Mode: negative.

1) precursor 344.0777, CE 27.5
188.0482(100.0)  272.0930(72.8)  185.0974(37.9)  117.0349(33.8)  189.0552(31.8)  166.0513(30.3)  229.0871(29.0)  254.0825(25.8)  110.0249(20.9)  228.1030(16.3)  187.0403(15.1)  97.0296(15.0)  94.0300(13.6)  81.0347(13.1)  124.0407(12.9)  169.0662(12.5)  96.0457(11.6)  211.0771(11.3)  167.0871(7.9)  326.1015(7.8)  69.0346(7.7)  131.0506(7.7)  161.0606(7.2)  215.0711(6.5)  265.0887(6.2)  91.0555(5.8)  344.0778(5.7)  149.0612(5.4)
Best ion formula, uncertain: C17H14NO7-.
Peak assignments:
  69.0346 C4H5O-
  81.0347 C5H5O-
  91.0555 C7H7-
  94.0300 C5H4NO-
  96.0457 C5H6NO-
  97.0296 C5H5O2-
  110.0249 C5H4NO2-
  117.0349 C8H5O-
  124.0407 C6H6NO2-
  131.0506 C9H7O-
  149.0612 C9H9O2- (C8H5NO5 lost)
  161.0606 C10H9O2- (C7H5NO5 lost)
  166.0513 C8H8NO3- (C9H6O4 lost)
  167.0871 C13H11- (C4H3NO7 lost)
  169.0662 C12H9O- (C5H5NO6 lost)
  187.0403 C11H7O3- (C6H7NO4 lost)
  188.0482 C11H8O3-•
  189.0552 C11H9O3- (C6H5NO4 lost)
  211.0771 C14H11O2- (C3H3NO5 lost)
  215.0711 C13H11O3- (C4H3NO4 lost)
  228.1030 C14H14NO2- (C3O5 lost)
  229.0871 C14H13O3- (C3HNO4 lost)
  254.0825 C15H12NO3- (C2H2O4 lost)
  272.0930 C15H14NO4- (C2O3 lost)
  344.0778 C17H14NO7- precursor

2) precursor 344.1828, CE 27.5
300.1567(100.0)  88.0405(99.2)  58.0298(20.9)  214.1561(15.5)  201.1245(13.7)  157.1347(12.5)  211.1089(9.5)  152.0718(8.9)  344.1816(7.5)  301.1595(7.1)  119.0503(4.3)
Ion C15H26N3O6-, likely [M-H]- of C15H27N3O6; structure open.
Peak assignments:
  58.0298 C2H4NO-
  88.0405 C3H6NO2-
  119.0503 C8H7O-
  152.0718 C8H10NO2- (C7H16N2O4 lost)
  157.1347 C8H17N2O- (C7H9NO5 lost)
  201.1245 C9H17N2O3- (C6H9NO3 lost)
  211.1089 C10H15N2O3- (C5H11NO3 lost)
  214.1561 C10H20N3O2- (C5H6O4 lost)
  300.1567 C13H22N3O5- (C2H4O lost)
  344.1816 C15H26N3O6- precursor

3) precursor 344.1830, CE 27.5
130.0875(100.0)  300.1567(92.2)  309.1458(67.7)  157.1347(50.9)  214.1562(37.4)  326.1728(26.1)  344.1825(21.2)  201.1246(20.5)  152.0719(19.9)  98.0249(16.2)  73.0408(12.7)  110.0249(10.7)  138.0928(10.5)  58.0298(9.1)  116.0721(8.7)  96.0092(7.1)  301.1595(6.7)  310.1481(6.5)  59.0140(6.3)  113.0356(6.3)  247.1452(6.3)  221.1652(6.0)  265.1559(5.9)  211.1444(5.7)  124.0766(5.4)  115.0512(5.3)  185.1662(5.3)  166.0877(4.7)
Ion C15H26N3O6-, likely [M-H]- of C15H27N3O6; structure open. Likely class: Polypeptides.
Peak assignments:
  58.0298 C2H4NO-
  59.0140 C2H3O2-
  73.0408 C2H5N2O-
  96.0092 C4H2NO2-
  98.0249 C4H4NO2-
  110.0249 C5H4NO2-
  113.0356 C4H5N2O2-
  115.0512 C4H7N2O2-
  116.0721 C5H10NO2-
  124.0766 C7H10NO-
  130.0875 C6H12NO2-
  138.0928 C8H12NO-
  152.0719 C8H10NO2- (C7H16N2O4 lost)
  157.1347 C8H17N2O- (C7H9NO5 lost)
  166.0877 C9H12NO2- (C6H14N2O4 lost)
  185.1662 C10H21N2O- (C5H5NO5 lost)
  201.1246 C9H17N2O3- (C6H9NO3 lost)
  214.1562 C10H20N3O2- (C5H6O4 lost)
  247.1452 C14H19N2O2- (CH7NO4 lost)
  265.1559 C14H21N2O3- (CH5NO3 lost)
  300.1567 C13H22N3O5- (C2H4O lost)
  309.1458 C15H21N2O5- (H2O + NH3 lost)
  326.1728 C15H24N3O5- (H2O lost)
  344.1825 C15H26N3O6- precursor

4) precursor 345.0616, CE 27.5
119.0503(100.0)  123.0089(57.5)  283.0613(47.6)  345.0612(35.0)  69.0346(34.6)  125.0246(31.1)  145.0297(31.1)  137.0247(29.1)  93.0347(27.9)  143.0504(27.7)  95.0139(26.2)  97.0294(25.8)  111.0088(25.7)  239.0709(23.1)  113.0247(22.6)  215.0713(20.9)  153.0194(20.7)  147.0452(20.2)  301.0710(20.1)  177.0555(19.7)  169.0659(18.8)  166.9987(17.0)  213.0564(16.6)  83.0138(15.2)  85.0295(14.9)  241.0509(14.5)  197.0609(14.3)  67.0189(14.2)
Ion C17H13O8-, likely [M-H]- of C17H14O8; structure open.
Peak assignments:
  67.0189 C4H3O-
  69.0346 C4H5O-
  83.0138 C4H3O2-
  85.0295 C4H5O2-
  93.0347 C6H5O-
  95.0139 C5H3O2-
  97.0294 C5H5O2-
  111.0088 C5H3O3-
  113.0247 C5H5O3-
  119.0503 C8H7O-
  125.0246 C6H5O3-
  137.0247 C7H5O3-
  143.0504 C10H7O-
  145.0297 C9H5O2-
  147.0452 C9H7O2- (C8H6O6 lost)
  153.0194 C7H5O4- (C10H8O4 lost)
  169.0659 C12H9O- (C5H4O7 lost)
  177.0555 C10H9O3- (C7H4O5 lost)
  197.0609 C13H9O2- (C4H4O6 lost)
  213.0564 C13H9O3- (C4H4O5 lost)
  215.0713 C13H11O3- (C4H2O5 lost)
  239.0709 C15H11O3- (C2H2O5 lost)
  241.0509 C14H9O4- (C3H4O4 lost)
  283.0613 C16H11O5- (CH2O3 lost)
  345.0612 C17H13O8- precursor

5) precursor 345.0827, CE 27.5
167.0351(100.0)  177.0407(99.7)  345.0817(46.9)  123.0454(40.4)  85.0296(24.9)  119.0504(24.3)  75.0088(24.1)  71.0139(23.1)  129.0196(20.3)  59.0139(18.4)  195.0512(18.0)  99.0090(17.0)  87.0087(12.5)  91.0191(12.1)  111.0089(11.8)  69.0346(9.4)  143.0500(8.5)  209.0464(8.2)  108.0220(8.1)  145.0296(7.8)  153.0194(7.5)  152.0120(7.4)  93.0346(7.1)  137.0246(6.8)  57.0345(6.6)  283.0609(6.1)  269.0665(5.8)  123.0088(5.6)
Ion formula C14H17O10-; adduct and structure open.
Peak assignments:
  57.0345 C3H5O-
  59.0139 C2H3O2-
  69.0346 C4H5O-
  71.0139 C3H3O2-
  75.0088 C2H3O3-
  85.0296 C4H5O2-
  87.0087 C3H3O3-
  93.0346 C6H5O-
  99.0090 C4H3O3-
  111.0089 C5H3O3-
  119.0504 C8H7O-
  123.0454 C7H7O2-
  129.0196 C5H5O4-
  137.0246 C7H5O3-
  143.0500 C10H7O-
  145.0296 C9H5O2-
  153.0194 C7H5O4- (C7H12O6 lost)
  167.0351 C8H7O4- (C6H10O6 lost)
  177.0407 C6H9O6- (C8H8O4 lost)
  195.0512 C6H11O7- (C8H6O3 lost)
  209.0464 C10H9O5- (C4H8O5 lost)
  269.0665 C12H13O7- (C2H4O3 lost)
  345.0817 C14H17O10- precursor

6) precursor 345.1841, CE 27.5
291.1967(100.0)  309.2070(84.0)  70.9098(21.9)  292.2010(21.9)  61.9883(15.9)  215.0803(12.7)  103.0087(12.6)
Ion formula C18H30ClO4-; adduct and structure open. Likely class: Fatty Acyls.
Peak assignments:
  291.1967 C18H27O3- (H3ClO lost)
  309.2070 C18H29O4- (HCl lost)

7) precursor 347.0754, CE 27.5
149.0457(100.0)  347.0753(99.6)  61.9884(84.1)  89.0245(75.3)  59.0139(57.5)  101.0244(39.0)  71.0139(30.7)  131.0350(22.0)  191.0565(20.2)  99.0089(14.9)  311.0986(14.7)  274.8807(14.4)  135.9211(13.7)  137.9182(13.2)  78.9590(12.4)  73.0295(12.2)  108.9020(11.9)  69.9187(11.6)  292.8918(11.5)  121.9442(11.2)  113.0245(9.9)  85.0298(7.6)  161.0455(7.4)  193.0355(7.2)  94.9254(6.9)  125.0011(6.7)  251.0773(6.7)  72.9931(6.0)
Ion formula C11H20ClO10-; adduct and structure open.
Peak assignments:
  59.0139 C2H3O2-
  71.0139 C3H3O2-
  72.9931 C2HO3-
  73.0295 C3H5O2-
  78.9590 CClO2-
  85.0298 C4H5O2-
  89.0245 C3H5O3-
  99.0089 C4H3O3-
  101.0244 C4H5O3-
  113.0245 C5H5O3-
  125.0011 C3H6ClO3-
  131.0350 C5H7O4-
  149.0457 C5H9O5- (C6H11ClO5 lost)
  161.0455 C6H9O5- (C5H11ClO5 lost)
  191.0565 C7H11O6- (C4H9ClO4 lost)
  193.0355 C6H9O7- (C5H11ClO3 lost)
  251.0773 C9H15O8- (C2H5ClO2 lost)
  311.0986 C11H19O10- (HCl lost)
  347.0753 C11H20ClO10- precursor

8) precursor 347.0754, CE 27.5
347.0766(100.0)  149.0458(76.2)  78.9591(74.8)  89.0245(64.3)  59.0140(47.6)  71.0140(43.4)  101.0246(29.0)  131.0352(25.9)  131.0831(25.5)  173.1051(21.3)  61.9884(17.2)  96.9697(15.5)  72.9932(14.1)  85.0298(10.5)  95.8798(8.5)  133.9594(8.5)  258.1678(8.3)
Ion formula C11H20ClO10-; adduct and structure open.
Peak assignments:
  59.0140 C2H3O2-
  71.0140 C3H3O2-
  72.9932 C2HO3-
  78.9591 CClO2-
  85.0298 C4H5O2-
  89.0245 C3H5O3-
  96.9697 CH2ClO3-
  101.0246 C4H5O3-
  131.0352 C5H7O4-
  149.0458 C5H9O5- (C6H11ClO5 lost)
  347.0766 C11H20ClO10- precursor

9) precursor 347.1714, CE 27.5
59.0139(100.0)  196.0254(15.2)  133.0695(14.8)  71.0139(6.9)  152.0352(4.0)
Ion C16H27O8-, likely [M-H]- of C16H28O8; structure open. Likely class: Fatty Acyls.
Peak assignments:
  59.0139 C2H3O2-
  71.0139 C3H3O2-

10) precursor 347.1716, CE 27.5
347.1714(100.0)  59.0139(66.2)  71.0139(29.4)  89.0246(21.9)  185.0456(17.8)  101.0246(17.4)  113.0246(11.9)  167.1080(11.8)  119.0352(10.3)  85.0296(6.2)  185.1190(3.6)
Ion C16H27O8-, likely [M-H]- of C16H28O8; structure open.
Peak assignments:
  59.0139 C2H3O2-
  71.0139 C3H3O2-
  85.0296 C4H5O2-
  89.0246 C3H5O3-
  101.0246 C4H5O3-
  113.0246 C5H5O3-
  119.0352 C4H7O4-
  167.1080 C10H15O2- (C6H12O6 lost)
  185.0456 C8H9O5- (C8H18O3 lost)
  185.1190 C10H17O3- (C6H10O5 lost)
  347.1714 C16H27O8- precursor

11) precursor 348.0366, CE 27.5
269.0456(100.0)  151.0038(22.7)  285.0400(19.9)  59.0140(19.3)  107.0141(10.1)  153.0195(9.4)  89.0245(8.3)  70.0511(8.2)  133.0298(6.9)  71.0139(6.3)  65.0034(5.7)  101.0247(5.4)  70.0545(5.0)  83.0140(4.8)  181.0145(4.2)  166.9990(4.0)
C15H10NO9- fits the precursor and fragments; [M-H]- of C15H11NO9. Structure not assigned.
Peak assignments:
  59.0140 C2H3O2-
  65.0034 C4HO-
  71.0139 C3H3O2-
  83.0140 C4H3O2-
  133.0298 C8H5O2-
  153.0195 C7H5O4- (C8H5NO5 lost)
  181.0145 C8H5O5- (C7H5NO4 lost)

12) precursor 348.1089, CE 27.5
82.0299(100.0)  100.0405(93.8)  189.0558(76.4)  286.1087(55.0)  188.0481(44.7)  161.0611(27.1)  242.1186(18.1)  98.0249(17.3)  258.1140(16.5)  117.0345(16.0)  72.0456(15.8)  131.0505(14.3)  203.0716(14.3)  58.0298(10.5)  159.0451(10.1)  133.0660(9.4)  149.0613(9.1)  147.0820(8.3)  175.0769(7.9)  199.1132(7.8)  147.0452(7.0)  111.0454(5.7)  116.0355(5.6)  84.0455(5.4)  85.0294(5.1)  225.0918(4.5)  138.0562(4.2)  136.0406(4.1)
Best ion formula, uncertain: C17H18NO7-.
Peak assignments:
  58.0298 C2H4NO-
  72.0456 C3H6NO-
  82.0299 C4H4NO-
  84.0455 C4H6NO-
  85.0294 C4H5O2-
  98.0249 C4H4NO2-
  100.0405 C4H6NO2-
  111.0454 C6H7O2-
  116.0355 C4H6NO3-
  117.0345 C8H5O-
  131.0505 C9H7O-
  133.0660 C9H9O-
  136.0406 C7H6NO2-
  138.0562 C7H8NO2-
  147.0452 C9H7O2-
  147.0820 C10H11O-
  149.0613 C9H9O2- (C8H9NO5 lost)
  159.0451 C10H7O2- (C7H11NO5 lost)
  161.0611 C10H9O2- (C7H9NO5 lost)
  175.0769 C11H11O2- (C6H7NO5 lost)
  188.0481 C11H8O3-•
  189.0558 C11H9O3- (C6H9NO4 lost)
  199.1132 C14H15O- (C3H3NO6 lost)
  203.0716 C12H11O3- (C5H7NO4 lost)
  225.0918 C15H13O2- (C2H5NO5 lost)
  242.1186 C15H16NO2- (C2H2O5 lost)
  258.1140 C15H16NO3- (C2H2O4 lost)
  286.1087 C16H16NO4- (CH2O3 lost)

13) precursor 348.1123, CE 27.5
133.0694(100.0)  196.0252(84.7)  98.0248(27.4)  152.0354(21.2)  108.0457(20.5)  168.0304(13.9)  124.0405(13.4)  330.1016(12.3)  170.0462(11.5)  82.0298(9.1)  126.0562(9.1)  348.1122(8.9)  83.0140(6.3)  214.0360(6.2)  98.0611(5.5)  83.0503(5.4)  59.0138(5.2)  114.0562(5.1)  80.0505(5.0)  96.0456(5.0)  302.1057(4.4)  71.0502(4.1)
Level 4: C14H23NO7S | [M-H]-.
Peak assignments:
  59.0138 C2H3O2-
  71.0502 C4H7O-
  80.0505 C5H6N-
  82.0298 C4H4NO-
  83.0140 C4H3O2-
  83.0503 C5H7O-
  96.0456 C5H6NO-
  98.0248 C4H4NO2-
  98.0611 C5H8NO-
  108.0457 C6H6NO-
  114.0562 C5H8NO2-
  124.0405 C6H6NO2-
  126.0562 C6H8NO2-
  133.0694 C6H13OS-
  152.0354 C7H6NO3- (C7H16O4S lost)
  168.0304 C7H6NO4- (C7H16O3S lost)
  170.0462 C7H8NO4- (C7H14O3S lost)
  196.0252 C8H6NO5- (C6H16O2S lost)
  214.0360 C8H8NO6- (C6H14OS lost)
  330.1016 C14H20NO6S- (H2O lost)
  348.1122 C14H22NO7S- precursor

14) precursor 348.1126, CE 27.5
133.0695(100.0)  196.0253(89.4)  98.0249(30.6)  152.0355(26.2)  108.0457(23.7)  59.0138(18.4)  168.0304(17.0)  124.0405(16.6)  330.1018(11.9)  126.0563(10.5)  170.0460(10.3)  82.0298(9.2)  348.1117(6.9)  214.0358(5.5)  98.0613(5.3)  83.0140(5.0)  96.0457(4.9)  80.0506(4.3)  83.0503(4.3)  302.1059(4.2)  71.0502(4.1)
Best formula C14H23NO7S as [M-H]-; not identified further.
Peak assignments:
  59.0138 C2H3O2-
  71.0502 C4H7O-
  80.0506 C5H6N-
  82.0298 C4H4NO-
  83.0140 C4H3O2-
  83.0503 C5H7O-
  96.0457 C5H6NO-
  98.0249 C4H4NO2-
  98.0613 C5H8NO-
  108.0457 C6H6NO-
  124.0405 C6H6NO2-
  126.0563 C6H8NO2-
  133.0695 C6H13OS-
  152.0355 C7H6NO3- (C7H16O4S lost)
  168.0304 C7H6NO4- (C7H16O3S lost)
  170.0460 C7H8NO4- (C7H14O3S lost)
  196.0253 C8H6NO5- (C6H16O2S lost)
  214.0358 C8H8NO6- (C6H14OS lost)
  330.1018 C14H20NO6S- (H2O lost)
  348.1117 C14H22NO7S- precursor

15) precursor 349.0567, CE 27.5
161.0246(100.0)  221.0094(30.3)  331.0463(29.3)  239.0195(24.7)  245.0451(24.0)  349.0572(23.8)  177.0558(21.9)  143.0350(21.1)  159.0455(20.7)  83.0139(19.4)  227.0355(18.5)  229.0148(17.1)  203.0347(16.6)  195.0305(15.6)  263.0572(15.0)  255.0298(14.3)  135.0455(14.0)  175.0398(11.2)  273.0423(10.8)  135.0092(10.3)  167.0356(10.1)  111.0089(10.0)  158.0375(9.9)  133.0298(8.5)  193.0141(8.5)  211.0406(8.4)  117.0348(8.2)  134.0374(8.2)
Ion C16H13O9-, likely [M-H]- of C16H14O9; structure open.
Peak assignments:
  83.0139 C4H3O2-
  111.0089 C5H3O3-
  117.0348 C8H5O-
  133.0298 C8H5O2-
  135.0455 C8H7O2-
  143.0350 C6H7O4-
  159.0455 C10H7O2- (C6H6O7 lost)
  161.0246 C9H5O3- (C7H8O6 lost)
  167.0356 C8H7O4- (C8H6O5 lost)
  175.0398 C10H7O3- (C6H6O6 lost)
  177.0558 C10H9O3- (C6H4O6 lost)
  193.0141 C9H5O5- (C7H8O4 lost)
  195.0305 C9H7O5- (C7H6O4 lost)
  203.0347 C11H7O4- (C5H6O5 lost)
  211.0406 C13H7O3- (C3H6O6 lost)
  227.0355 C13H7O4- (C3H6O5 lost)
  239.0195 C10H7O7- (C6H6O2 lost)
  245.0451 C13H9O5- (C3H4O4 lost)
  263.0572 C13H11O6- (C3H2O3 lost)
  331.0463 C16H11O8- (H2O lost)
  349.0572 C16H13O9- precursor

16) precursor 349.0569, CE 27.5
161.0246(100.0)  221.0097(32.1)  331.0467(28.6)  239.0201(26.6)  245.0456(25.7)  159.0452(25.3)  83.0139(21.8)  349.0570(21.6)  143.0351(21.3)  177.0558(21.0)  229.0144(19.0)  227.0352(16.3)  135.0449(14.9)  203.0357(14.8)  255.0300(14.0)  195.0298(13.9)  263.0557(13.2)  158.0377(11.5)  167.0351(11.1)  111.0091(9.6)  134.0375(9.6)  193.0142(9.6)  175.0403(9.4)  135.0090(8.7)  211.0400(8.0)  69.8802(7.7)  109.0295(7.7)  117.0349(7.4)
Ion C16H13O9-, likely [M-H]- of C16H14O9; structure open.
Peak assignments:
  83.0139 C4H3O2-
  109.0295 C6H5O2-
  111.0091 C5H3O3-
  117.0349 C8H5O-
  135.0449 C8H7O2-
  143.0351 C6H7O4-
  158.0377 C10H6O2-•
  159.0452 C10H7O2- (C6H6O7 lost)
  161.0246 C9H5O3- (C7H8O6 lost)
  167.0351 C8H7O4- (C8H6O5 lost)
  175.0403 C10H7O3- (C6H6O6 lost)
  177.0558 C10H9O3- (C6H4O6 lost)
  193.0142 C9H5O5- (C7H8O4 lost)
  195.0298 C9H7O5- (C7H6O4 lost)
  203.0357 C11H7O4- (C5H6O5 lost)
  211.0400 C13H7O3- (C3H6O6 lost)
  227.0352 C13H7O4- (C3H6O5 lost)
  239.0201 C10H7O7- (C6H6O2 lost)
  245.0456 C13H9O5- (C3H4O4 lost)
  263.0557 C13H11O6- (C3H2O3 lost)
  331.0467 C16H11O8- (H2O lost)
  349.0570 C16H13O9- precursor

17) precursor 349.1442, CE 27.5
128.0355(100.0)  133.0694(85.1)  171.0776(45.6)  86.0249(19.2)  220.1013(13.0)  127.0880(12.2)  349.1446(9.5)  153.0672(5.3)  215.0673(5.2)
Ion C14H25N2O6S-, likely [M-H]- of C14H26N2O6S; structure open. Likely class: Carboxylic acids and derivatives.
Peak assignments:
  86.0249 C3H4NO2-
  127.0880 C6H11N2O-
  128.0355 C5H6NO3-
  133.0694 C6H13OS-
  153.0672 C7H9N2O2- (C7H16O4S lost)
  171.0776 C7H11N2O3- (C7H14O3S lost)
  215.0673 C8H11N2O5- (C6H14OS lost)
  220.1013 C9H18NO3S- (C5H7NO3 lost)
  349.1446 C14H25N2O6S- precursor

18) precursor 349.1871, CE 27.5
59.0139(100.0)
Ion formula C16H29O8-; adduct and structure open. Likely class: Fatty Acyls.
Peak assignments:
  59.0139 C2H3O2-

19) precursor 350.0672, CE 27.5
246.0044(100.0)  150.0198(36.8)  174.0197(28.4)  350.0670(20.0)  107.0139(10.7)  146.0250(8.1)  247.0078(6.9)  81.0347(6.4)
Best ion formula, uncertain: C19H12NO6-.
Structure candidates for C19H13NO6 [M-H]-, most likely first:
  COc1ccc(C2=CC(=O)C(=CC(=O)c3ccc([N+](=O)[O-])cc3)O2)cc1 0.14
  not listed 0.86
Peak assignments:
  81.0347 C5H5O-
  150.0198 C7H4NO3-
  350.0670 C19H12NO6- precursor

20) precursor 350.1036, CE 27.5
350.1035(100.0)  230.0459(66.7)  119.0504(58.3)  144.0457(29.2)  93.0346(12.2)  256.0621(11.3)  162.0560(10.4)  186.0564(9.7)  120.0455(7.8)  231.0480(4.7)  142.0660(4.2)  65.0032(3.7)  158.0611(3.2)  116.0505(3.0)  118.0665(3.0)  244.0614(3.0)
Best ion formula, uncertain: C20H16NO5-.
Peak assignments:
  65.0032 C4HO-
  93.0346 C6H5O-
  116.0505 C8H6N-
  118.0665 C8H8N-
  119.0504 C8H7O-
  120.0455 C7H6NO-
  142.0660 C10H8N-
  144.0457 C9H6NO-
  158.0611 C10H8NO- (C10H8O4 lost)
  162.0560 C9H8NO2- (C11H8O3 lost)
  186.0564 C11H8NO2- (C9H8O3 lost)
  230.0459 C12H8NO4- (C8H8O lost)
  244.0614 C13H10NO4- (C7H6O lost)
  256.0621 C14H10NO4- (C6H6O lost)
  350.1035 C20H16NO5- precursor

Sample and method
Species named by the depositors: Scutellaria barbata
Acquired on: Q Exactive
Dataset: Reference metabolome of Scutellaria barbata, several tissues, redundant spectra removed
